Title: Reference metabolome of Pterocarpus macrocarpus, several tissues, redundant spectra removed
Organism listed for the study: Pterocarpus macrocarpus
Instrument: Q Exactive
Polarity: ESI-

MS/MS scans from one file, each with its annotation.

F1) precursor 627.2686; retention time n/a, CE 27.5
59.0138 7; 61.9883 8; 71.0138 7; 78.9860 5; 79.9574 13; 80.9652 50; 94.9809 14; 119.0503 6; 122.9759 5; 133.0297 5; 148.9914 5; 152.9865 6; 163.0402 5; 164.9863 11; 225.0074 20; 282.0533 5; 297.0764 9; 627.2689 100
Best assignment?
Fragments: 225.0074 C6H9O7S-, 164.9863 C4H5O5S-, 94.9809 CH3O3S-, 80.9652 HO3S-. Ion formula C27H47O14S-; adduct and structure open. Confidence 0.94.

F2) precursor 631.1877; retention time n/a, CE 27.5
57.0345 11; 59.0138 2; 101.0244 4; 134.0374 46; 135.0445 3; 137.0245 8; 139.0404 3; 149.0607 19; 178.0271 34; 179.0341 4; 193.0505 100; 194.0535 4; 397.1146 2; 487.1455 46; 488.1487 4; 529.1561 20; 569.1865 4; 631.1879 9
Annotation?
Main product ions: 193.0505 C10H9O4-, 149.0607 C9H9O2-. C27H35O17-; most likely C27H36O17 as [M-H]-. No structure assigned. Confidence 1.00.

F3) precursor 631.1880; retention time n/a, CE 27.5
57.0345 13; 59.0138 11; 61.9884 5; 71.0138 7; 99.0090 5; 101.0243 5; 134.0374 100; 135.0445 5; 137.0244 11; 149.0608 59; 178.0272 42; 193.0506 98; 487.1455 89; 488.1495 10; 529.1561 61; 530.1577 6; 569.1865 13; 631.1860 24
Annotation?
Assigned ions: 193.0506 C10H9O4-, 149.0608 C9H9O2-, 137.0244 C7H5O3-, 71.0138 C3H3O2-, 59.0138 C2H3O2-, 57.0345 C3H5O-. C27H35O17-; most likely C27H36O17 as [M-H]-. No structure assigned. Confidence 1.00.
